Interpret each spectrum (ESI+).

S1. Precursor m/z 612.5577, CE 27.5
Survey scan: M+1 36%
strong (>30%): 57.0708 [C4H9+] 69.0707 [C5H9+] 71.0863 [C5H11+] 81.0707 [C6H9+] 83.0862 [C6H11+] 95.0862 [C7H11+] 96.9648 97.1018 [C7H13+] 109.1019 [C8H13+] 313.2744 [C19H37O3+] 339.2900 [C21H39O3+] 355.0708 577.5203 [C37H69O4+ (loss of H2O + NH3)]
medium (5-30%): 67.0551 [C5H7+] 85.1018 [C6H13+] 89.0605 90.9772 91.0580 111.1175 [C8H15+] 121.1015 [C9H13+] 123.1172 [C9H15+] 135.1172 [C10H15+] 158.9643 239.0950 265.2538 [C18H33O+] 272.9459 299.0621 357.0674
Which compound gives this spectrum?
Fragments are those of a diacylglycerol. Mass fits DG 16:0_18:1, C37H70O5, as [M+NH4]+. Retention 1001 s.

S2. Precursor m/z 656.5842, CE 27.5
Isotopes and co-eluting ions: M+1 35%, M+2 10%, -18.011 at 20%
strong (>30%): 95.0862 [C7H11+] 383.3163 [C23H43O4+]
medium (5-30%): 57.0707 [C4H9+] 67.0550 [C5H7+] 69.0708 [C5H9+] 71.0499 [C4H7O+] 71.0863 [C5H11+] 81.0705 [C6H9+] 83.0863 [C6H11+] 85.1019 [C6H13+] 89.0604 96.9622 96.9656 97.1018 [C7H13+] 109.1018 [C8H13+] 123.1173 [C9H15+] 137.1329 [C10H17+] 239.2378 [C16H31O+] 355.2841 411.3488 [C25H47O4+] 551.5040
weak (<5%): 111.1174 [C8H15+] 341.3060 [C21H41O3+] 383.2800 385.1794
What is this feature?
Likely formula C39H74O6 ([M+NH4]+, ion C39H78NO6+). Class: Glycerolipids. Retention 944 s.

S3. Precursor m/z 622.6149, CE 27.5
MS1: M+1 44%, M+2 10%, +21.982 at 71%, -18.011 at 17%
strong (>30%): 264.2690 [C18H34N+]
medium (5-30%): 96.9633 236.2374 [C16H30N+] 252.2692 [C17H34N+] 282.2798 [C18H36NO+]
weak (<5%): 135.1170 [C10H15+]
What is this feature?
Level 3: Cer 18:1;O2/22:0 | C40H79NO3 | [M+H]+. Retention 950 s.

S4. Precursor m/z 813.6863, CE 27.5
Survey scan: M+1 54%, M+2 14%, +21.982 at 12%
strong (>30%): 184.0737 [C5H15NO4P+]
medium (5-30%): 86.0971 [C5H12N+]
Which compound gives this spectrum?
Level 3: SM 42:2;O2 | C47H93N2O6P | [M+H]+. Only the total of carbons and double bonds is known. Retention 859 s.

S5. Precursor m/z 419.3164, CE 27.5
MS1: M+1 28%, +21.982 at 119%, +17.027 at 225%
strong (>30%): 57.0708 [C4H9+] 71.0863 [C5H11+] 85.1018 [C6H13+] 107.0497 [C7H7O+] 129.0550 [C6H9O3+] 149.0236 [C8H5O3+] 201.1124 [C10H17O4+] 202.1157
medium (5-30%): 80.9484 90.9772 96.9626 96.9658 101.0603 [C5H9O2+] 111.0445 [C6H7O2+] 130.0584 147.0656 [C6H11O4+] 148.0686 149.0605 [C9H9O2+] 159.0766 164.9207 171.1016 [C9H15O3+] 183.1023 [C10H15O3+] 184.1054 191.0709 [C11H11O3+] 209.0816 [C11H13O4+] 277.9431 310.1808 419.3163 [C26H43O4+ (precursor)]
What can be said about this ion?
Likely formula C26H42O4 ([M+H]+, ion C26H43O4+). Retention 1068 s.
Structure candidates for C26H42O4 [M+H]+, most likely first: Diisononyl phthalate, CC(C)CCCCCCOC(=O)c1ccccc1C(=O)OCCCCCCC(C)C, p=21% | Bis(3,5,5-trimethylhexyl) phthalate, CC(CCOC(=O)c1ccccc1C(=O)OCCC(C)CC(C)(C)C)CC(C)(C)C, p=7% | Dinonyl phthalate, CCCCCCCCCOC(=O)c1ccccc1C(=O)OCCCCCCCCC, p=5% | bis(4,6-dimethylheptyl) benzene-1,2-dicarboxylate, CC(C)CC(C)CCCOC(=O)c1ccccc1C(=O)OCCCC(C)CC(C)C, p=3% | not listed, p=64%

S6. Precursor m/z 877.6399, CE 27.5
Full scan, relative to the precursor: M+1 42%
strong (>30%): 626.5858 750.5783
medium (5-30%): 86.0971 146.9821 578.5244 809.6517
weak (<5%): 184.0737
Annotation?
Unassigned. Retention 862 s.

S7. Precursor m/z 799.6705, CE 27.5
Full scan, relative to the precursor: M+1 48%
strong (>30%): 184.0736 [C5H15NO4P+]
medium (5-30%): 86.0971 [C5H12N+]
What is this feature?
Lipid: SM 41:2;O2 (C46H91N2O6P, [M+H]+). Sum composition; the individual chains are not resolved. Retention 822 s.

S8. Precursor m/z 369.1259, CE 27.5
strong (>30%): 164.9208 327.0785 [C18H16O4P+ (loss of C3H6)]
medium (5-30%): 96.9223 232.9082
Which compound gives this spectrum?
Likely formula C21H21O4P ([M+H]+, ion C21H22O4P+). Class: Organic phosphoric acids and derivatives. Retention 926 s.
Structure candidates for C21H21O4P [M+H]+, most likely first: 2-Isopropylphenyl diphenyl phosphate, CC(C)c1ccccc1OP(=O)(Oc1ccccc1)Oc1ccccc1, p=24% | diphenyl (4-propan-2-ylphenyl) phosphate, CC(C)c1ccc(OP(=O)(Oc2ccccc2)Oc2ccccc2)cc1, p=7% | not listed, p=69%

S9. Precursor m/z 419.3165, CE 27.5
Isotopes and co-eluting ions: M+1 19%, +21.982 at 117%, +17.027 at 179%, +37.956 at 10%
strong (>30%): 57.0708 [C4H9+] 71.0863 [C5H11+] 85.1019 [C6H13+] 107.0497 [C7H7O+] 149.0238 [C8H5O3+] 201.1127 [C10H17O4+] 202.1156
medium (5-30%): 55.0551 [C4H7+] 80.9487 90.9774 96.9632 111.0446 [C6H7O2+] 129.0550 [C6H9O3+] 130.0587 147.0656 [C6H11O4+] 148.0690 159.0769 164.9209 171.1020 [C9H15O3+] 183.1022 [C10H15O3+] 184.1058 191.0709 [C11H11O3+] 209.0813 [C11H13O4+]
weak (<5%): 402.2221
Which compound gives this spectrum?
Likely formula C26H42O4 ([M+H]+, ion C26H43O4+). Retention 1100 s.
Structure candidates for C26H42O4 [M+H]+, most likely first: Diisononyl phthalate, CC(C)CCCCCCOC(=O)c1ccccc1C(=O)OCCCCCCC(C)C, p=21% | Bis(3,5,5-trimethylhexyl) phthalate, CC(CCOC(=O)c1ccccc1C(=O)OCCC(C)CC(C)(C)C)CC(C)(C)C, p=7% | Dinonyl phthalate, CCCCCCCCCOC(=O)c1ccccc1C(=O)OCCCCCCCCC, p=5% | bis(4,6-dimethylheptyl) benzene-1,2-dicarboxylate, CC(C)CC(C)CCCOC(=O)c1ccccc1C(=O)OCCCC(C)CC(C)C, p=3% | not listed, p=64%

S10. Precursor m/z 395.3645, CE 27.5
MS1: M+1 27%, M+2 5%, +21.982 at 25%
strong (>30%): 197.2016 [C12H25N2+] 377.3532 [C24H45N2O+ (loss of H2O)] 395.3640 [C24H47N2O2+ (precursor)]
medium (5-30%): 89.0605
weak (<5%): 69.0706 [C5H9+] 96.9652 133.0864 135.1171 [C10H15+]
What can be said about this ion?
Tentative composition C24H47N2O2+. Retention 870 s.

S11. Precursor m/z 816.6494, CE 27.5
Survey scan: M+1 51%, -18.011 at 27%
strong (>30%): 184.0737 [C5H15NO4P+]
medium (5-30%): 86.0971 [C5H12N+] 185.0771
What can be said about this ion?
Level 3: PC 38:1 | C46H90NO8P | [M+H]+. Only the total of carbons and double bonds is known. Retention 850 s.

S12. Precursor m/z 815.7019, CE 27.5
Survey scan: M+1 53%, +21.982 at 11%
strong (>30%): 184.0736 [C5H15NO4P+]
medium (5-30%): 86.0971 [C5H12N+]
Which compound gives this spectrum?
Fragments are those of a sphingomyelin. Mass fits SM 42:1;O2, C47H95N2O6P, as [M+H]+. Retention 945 s.

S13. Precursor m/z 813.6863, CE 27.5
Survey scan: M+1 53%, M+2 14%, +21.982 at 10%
strong (>30%): 184.0736 [C5H15NO4P+]
medium (5-30%): 86.0971 [C5H12N+]
Which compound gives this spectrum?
Level 3: SM 42:2;O2 | C47H93N2O6P | [M+H]+. Retention 838 s.

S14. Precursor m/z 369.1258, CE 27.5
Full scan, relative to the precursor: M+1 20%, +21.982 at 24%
strong (>30%): 327.0785 [C18H16O4P+ (loss of C3H6)]
medium (5-30%): 96.9223 96.9641 164.9209 232.9083
weak (<5%): 369.1256 [C21H22O4P+ (precursor)]
What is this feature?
Likely formula C21H21O4P ([M+H]+, ion C21H22O4P+). Class: Organic phosphoric acids and derivatives. Retention 1022 s.
Structure candidates for C21H21O4P [M+H]+, most likely first: 2-Isopropylphenyl diphenyl phosphate, CC(C)c1ccccc1OP(=O)(Oc1ccccc1)Oc1ccccc1, p=24% | diphenyl (4-propan-2-ylphenyl) phosphate, CC(C)c1ccc(OP(=O)(Oc2ccccc2)Oc2ccccc2)cc1, p=7% | not listed, p=69%

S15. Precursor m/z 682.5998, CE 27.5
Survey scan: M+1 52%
strong (>30%): 71.0499 [C4H7O+] 95.0861 [C7H11+] 216.9232 383.3162 [C23H43O4+] 409.3320 [C25H45O4+] 577.5205 [C37H69O4+]
medium (5-30%): 57.0708 [C4H9+] 67.0550 [C5H7+] 69.0707 [C5H9+] 71.0863 [C5H11+] 81.0705 [C6H9+] 83.0862 [C6H11+] 85.1019 [C6H13+] 89.0603 96.9627 96.9658 97.1019 [C7H13+] 109.1017 [C8H13+] 111.1173 [C8H15+] 121.1016 [C9H13+] 123.1174 [C9H15+] 135.1172 [C10H15+] 149.1328 [C11H17+] 158.9645 226.9517 265.2532 [C18H33O+] 343.1317 411.3488 [C25H47O4+]
Annotation?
Likely formula C41H76O6 ([M+NH4]+, ion C41H80NO6+). Class: Glycerolipids. Retention 934 s.

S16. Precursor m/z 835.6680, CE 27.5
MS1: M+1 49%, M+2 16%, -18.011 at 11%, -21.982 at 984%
strong (>30%): 652.6014 [C42H79NNaO2+]
medium (5-30%): 86.0971 [C5H12N+] 146.9821 [C2H5NaO4P+] 776.5939 [C44H84NNaO6P+ (loss of C3H9N)]
What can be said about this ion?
Lipid SM 42:2;O2 (C47H93N2O6P, [M+Na]+); chains and positions are not fixed. Retention 841 s.

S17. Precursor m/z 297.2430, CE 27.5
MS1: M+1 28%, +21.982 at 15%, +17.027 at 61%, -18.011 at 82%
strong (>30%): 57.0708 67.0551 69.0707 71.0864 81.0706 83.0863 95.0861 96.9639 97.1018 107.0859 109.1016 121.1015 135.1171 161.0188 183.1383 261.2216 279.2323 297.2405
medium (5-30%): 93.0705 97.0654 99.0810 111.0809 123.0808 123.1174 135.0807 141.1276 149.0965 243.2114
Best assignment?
Unassigned. Retention 987 s.

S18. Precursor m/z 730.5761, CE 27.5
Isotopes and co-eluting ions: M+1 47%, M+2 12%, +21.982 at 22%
strong (>30%): 339.2900 [C21H39O3+]
medium (5-30%): 57.0708 [C4H9+] 67.0550 [C5H7+] 69.0706 [C5H9+] 81.0706 [C6H9+] 83.0862 [C6H11+] 95.0861 [C7H11+] 97.1018 [C7H13+] 109.1017 [C8H13+] 121.1016 [C9H13+] 135.1171 [C10H15+] 294.3161 [C20H40N+] 307.2999 [C21H39O+] 392.2930 [C20H43NO4P+]
weak (<5%): 71.0863 [C5H11+] 97.0654 [C6H9O+] 107.0861 [C8H11+] 111.1173 [C8H15+] 149.1328 [C11H17+] 265.2530 [C18H33O+]
Best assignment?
Composition C41H81NO7P+; not identified further. Class: Glycerophospholipids. Retention 824 s.

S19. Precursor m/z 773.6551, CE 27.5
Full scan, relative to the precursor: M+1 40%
strong (>30%): 184.0737 [C5H15NO4P+]
medium (5-30%): 86.0971 [C5H12N+]
Which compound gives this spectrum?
SM 39:1;O2, C44H89N2O6P, [M+H]+; sphingomyelin by its class-specific fragments. Retention 825 s.

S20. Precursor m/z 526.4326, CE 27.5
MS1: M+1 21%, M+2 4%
strong (>30%): 89.0604 133.0862
medium (5-30%): 57.0707 [C4H9+] 69.0707 [C5H9+] 71.0863 [C5H11+] 80.9485 84.0814 85.1019 [C6H13+] 87.0446 [C4H7O2+] 96.9625 96.9654 102.0918 107.0707 [C4H11O3+] 123.1171 [C9H15+] 128.9538 149.1174 [C7H17O3+] 177.1126 327.2015
weak (<5%): 81.0706 [C6H9+] 83.0862 [C6H11+] 87.0809 [C5H11O+] 130.0864 164.9212
Which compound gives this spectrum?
Composition C27H60NO8+; not identified further. Class: Organooxygen compounds. Retention 977 s.

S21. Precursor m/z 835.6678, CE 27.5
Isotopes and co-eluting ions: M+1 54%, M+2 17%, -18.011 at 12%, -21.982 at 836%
strong (>30%): 652.6013 [C42H79NNaO2+]
medium (5-30%): 86.0971 [C5H12N+] 146.9821 [C2H5NaO4P+] 776.5936
weak (<5%): 91.0580
Best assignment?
Lipid SM 42:2;O2 (C47H93N2O6P, [M+Na]+); chains and positions are not fixed. Retention 862 s.

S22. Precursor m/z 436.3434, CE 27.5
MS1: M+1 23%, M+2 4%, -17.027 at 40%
strong (>30%): 66.0922 149.0237 [C8H5O3+] 164.9209 232.9083
medium (5-30%): 57.0708 [C4H9+] 66.0907 71.0863 [C5H11+] 89.0605 96.9224 96.9633 106.9512 167.0343 [C8H7O4+] 191.0708 [C11H11O3+] 209.0812 [C11H13O4+] 300.8964
weak (<5%): 52.9666 55.0591 90.9772 151.1984 161.9710 195.1225 246.1863 [C16H24NO+] 269.9297 271.3181 320.0596 410.4557
Best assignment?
Composition C26H46NO4+; not identified further. This ion alone may not settle the call. Retention 1042 s.

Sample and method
Sample origin: Homo sapiens
Acquired on: Thermo Q Exactive Orbitrap
Clinical group: healthy
Extract: acetonitrile phase (polar lipids)
Material: adipose tissue
Sample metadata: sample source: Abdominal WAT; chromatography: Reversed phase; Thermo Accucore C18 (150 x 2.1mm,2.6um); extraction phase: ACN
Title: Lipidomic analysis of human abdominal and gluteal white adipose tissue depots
